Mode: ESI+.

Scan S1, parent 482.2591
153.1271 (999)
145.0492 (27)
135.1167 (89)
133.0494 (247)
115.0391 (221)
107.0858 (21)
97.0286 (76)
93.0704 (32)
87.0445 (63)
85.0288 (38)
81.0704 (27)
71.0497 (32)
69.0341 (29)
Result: Likely formula C21H36O11 ([M+NH4]+, ion C21H40NO11+). It comes off at 4.5 min.
Peak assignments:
87.0445: C4H7O2+
97.0286: C5H5O2+
115.0391: C5H7O3+
133.0494: C5H9O4+
135.1167: C10H15+
153.1271: C10H17O+
Chance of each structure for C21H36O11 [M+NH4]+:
C=CC1(C)CCC(C(C)(C)OC2OC(COC3OCC(O)(CO)C3O)C(O)C(O)C2O)O1 (13%)
CC1(C)C2CCC(O)(COC3OC(COC4OCC(O)(CO)C4O)C(O)C(O)C3O)C1C2 (4%)
CC1(C)OC2(C)CCC1CC2OC1OC(COC2OCC(O)(CO)C2O)C(O)C(O)C1O (4%)
Linalool oxide D 3-[apiosyl-(1->6)-glucoside], C=CC1(C)CCC(OC2OC(COC3OCC(O)(CO)C3O)C(O)C(O)C2O)C(C)(C)O1 (4%)
other (75%)

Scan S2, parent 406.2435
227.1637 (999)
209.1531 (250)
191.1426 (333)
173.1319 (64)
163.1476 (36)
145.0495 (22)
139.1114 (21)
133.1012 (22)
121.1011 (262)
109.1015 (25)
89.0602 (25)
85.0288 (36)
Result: Likely formula C19H32O8 ([M+NH4]+, ion C19H36NO8+). It comes off at 4.4 min.
Peak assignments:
121.1011: C9H13+
173.1319: C13H17+
191.1426: C13H19O+
209.1531: C13H21O2+
227.1637: C13H23O3+

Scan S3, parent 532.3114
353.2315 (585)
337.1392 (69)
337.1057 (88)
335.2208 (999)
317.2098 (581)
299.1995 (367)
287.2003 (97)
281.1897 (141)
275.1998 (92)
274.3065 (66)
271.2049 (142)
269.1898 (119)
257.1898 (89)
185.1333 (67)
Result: Likely formula C26H42O10 ([M+NH4]+, ion C26H46NO10+). It comes off at 4.4 min.
Peak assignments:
257.1898: C18H25O+
269.1898: C19H25O+
271.2049: C19H27O+
275.1998: C18H27O2+
281.1897: C20H25O+
287.2003: C19H27O2+
335.2208: C20H31O4+
353.2315: C20H33O5+

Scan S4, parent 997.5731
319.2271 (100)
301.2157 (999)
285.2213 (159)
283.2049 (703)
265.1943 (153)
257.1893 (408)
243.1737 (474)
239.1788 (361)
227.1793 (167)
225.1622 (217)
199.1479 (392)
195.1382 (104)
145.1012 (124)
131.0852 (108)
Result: Ion formula C52H85O18+; adduct and structure open. It comes off at 4.5 min.
Peak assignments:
131.0852: C10H11+
145.1012: C11H13+
195.1382: C12H19O2+
199.1479: C15H19+
227.1793: C17H23+
239.1788: C18H23+
243.1737: C17H23O+
257.1893: C18H25O+
265.1943: C20H25+
283.2049: C20H27O+
285.2213: C20H29O+
301.2157: C20H29O2+
319.2271: C20H31O3+

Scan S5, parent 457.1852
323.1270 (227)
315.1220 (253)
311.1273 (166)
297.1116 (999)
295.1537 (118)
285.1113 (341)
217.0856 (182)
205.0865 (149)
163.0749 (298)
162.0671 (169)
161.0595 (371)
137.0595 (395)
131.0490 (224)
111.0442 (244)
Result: Ion formula C25H29O8+; adduct and structure open. It comes off at 4.5 min.
Peak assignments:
111.0442: C6H7O2+
131.0490: C9H7O+
137.0595: C8H9O2+
161.0595: C10H9O2+
162.0671: C10H10O2+•
163.0749: C10H11O2+
205.0865: C12H13O3+
217.0856: C13H13O3+
285.1113: C17H17O4+
295.1537: C16H23O5+
297.1116: C18H17O4+
311.1273: C19H19O4+
315.1220: C18H19O5+
323.1270: C20H19O4+

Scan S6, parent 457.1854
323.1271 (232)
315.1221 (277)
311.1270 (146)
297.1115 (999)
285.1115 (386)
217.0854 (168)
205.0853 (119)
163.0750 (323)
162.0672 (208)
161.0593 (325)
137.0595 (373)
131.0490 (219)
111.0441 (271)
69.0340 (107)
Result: Ion formula C25H29O8+; adduct and structure open. It comes off at 4.5 min.
Peak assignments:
69.0340: C4H5O+
111.0441: C6H7O2+
131.0490: C9H7O+
137.0595: C8H9O2+
161.0593: C10H9O2+
162.0672: C10H10O2+•
163.0750: C10H11O2+
205.0853: C12H13O3+
217.0854: C13H13O3+
285.1115: C17H17O4+
297.1115: C18H17O4+
311.1270: C19H19O4+
315.1221: C18H19O5+
323.1271: C20H19O4+

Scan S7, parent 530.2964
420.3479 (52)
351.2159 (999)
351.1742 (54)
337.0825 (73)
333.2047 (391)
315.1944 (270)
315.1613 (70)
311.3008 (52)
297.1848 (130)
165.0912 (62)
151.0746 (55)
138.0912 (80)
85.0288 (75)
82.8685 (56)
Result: Likely formula C26H40O10 ([M+NH4]+, ion C26H44NO10+). It comes off at 4.5 min.
Peak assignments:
85.0288: C4H5O2+
151.0746: C9H11O2+
165.0912: C10H13O2+
333.2047: C20H29O4+
351.2159: C20H31O5+

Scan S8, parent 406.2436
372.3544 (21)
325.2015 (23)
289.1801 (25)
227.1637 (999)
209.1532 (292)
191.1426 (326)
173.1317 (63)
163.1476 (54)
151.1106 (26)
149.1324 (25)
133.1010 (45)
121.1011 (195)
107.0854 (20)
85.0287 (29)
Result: Likely formula C19H32O8 ([M+NH4]+, ion C19H36NO8+). It comes off at 4.4 min.
Peak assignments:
121.1011: C9H13+
133.1010: C10H13+
163.1476: C12H19+
173.1317: C13H17+
191.1426: C13H19O+
209.1532: C13H21O2+
227.1637: C13H23O3+

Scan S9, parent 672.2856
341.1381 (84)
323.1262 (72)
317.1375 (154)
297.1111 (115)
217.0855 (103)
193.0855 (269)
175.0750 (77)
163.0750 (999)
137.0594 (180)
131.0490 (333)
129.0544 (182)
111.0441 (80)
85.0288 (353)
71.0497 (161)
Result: Likely formula C31H42O15 ([M+NH4]+, ion C31H46NO15+). It comes off at 4.5 min.
Peak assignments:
71.0497: C4H7O+
85.0288: C4H5O2+
111.0441: C6H7O2+
129.0544: C6H9O3+
131.0490: C9H7O+
137.0594: C8H9O2+
163.0750: C10H11O2+
175.0750: C11H11O2+
193.0855: C11H13O3+
217.0855: C13H13O3+
297.1111: C18H17O4+
317.1375: C18H21O5+
323.1262: C20H19O4+
341.1381: C20H21O5+

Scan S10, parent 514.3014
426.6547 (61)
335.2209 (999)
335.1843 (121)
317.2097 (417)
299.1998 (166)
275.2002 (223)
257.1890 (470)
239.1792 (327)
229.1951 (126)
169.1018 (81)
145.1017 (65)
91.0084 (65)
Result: Likely formula C26H40O9 ([M+NH4]+, ion C26H44NO9+). It comes off at 4.5 min.
Peak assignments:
145.1017: C11H13+
169.1018: C13H13+
229.1951: C17H25+
239.1792: C18H23+
257.1890: C18H25O+
275.2002: C18H27O2+
317.2097: C20H29O3+
335.1843: C19H27O5+
335.2209: C20H31O4+

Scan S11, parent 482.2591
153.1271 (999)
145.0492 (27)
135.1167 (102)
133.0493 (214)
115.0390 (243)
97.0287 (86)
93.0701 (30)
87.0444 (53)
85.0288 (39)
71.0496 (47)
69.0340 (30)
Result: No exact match. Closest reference: a known compound, CC(O)C=CC1C(C)CC(OC2OC(COC3OCC(O)(CO)C3O)C(O)C(O)C2O)CC1(C)C ([M+NH4]+ 524.3065), shifted by -42.0470 (-C3H6). (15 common, 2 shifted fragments) Ion C21H40NO11+, neutral C21H36O11. The formula is firmer than the structure. It comes off at 4.5 min.
Peak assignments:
69.0340: C4H5O+
85.0288: C4H5O2+
87.0444: C4H7O2+
93.0701: C7H9+
97.0287: C5H5O2+
115.0390: C5H7O3+
133.0493: C5H9O4+
135.1167: C10H15+
145.0492: C6H9O4+
153.1271: C10H17O+

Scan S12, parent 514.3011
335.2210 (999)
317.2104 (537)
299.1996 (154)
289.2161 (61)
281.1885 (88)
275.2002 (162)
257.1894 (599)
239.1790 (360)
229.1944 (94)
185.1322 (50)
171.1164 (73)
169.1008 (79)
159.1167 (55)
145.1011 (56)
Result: Likely formula C26H40O9 ([M+NH4]+, ion C26H44NO9+). It comes off at 4.5 min.
Peak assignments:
145.1011: C11H13+
159.1167: C12H15+
169.1008: C13H13+
171.1164: C13H15+
185.1322: C14H17+
229.1944: C17H25+
239.1790: C18H23+
257.1894: C18H25O+
275.2002: C18H27O2+
281.1885: C20H25O+
289.2161: C19H29O2+
317.2104: C20H29O3+
335.2210: C20H31O4+

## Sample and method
Organism: Wollemia nobilis
MS platform: Orbitrap Fusion
This injection: setting: botanical garden, adult live plants; material: stem
Study: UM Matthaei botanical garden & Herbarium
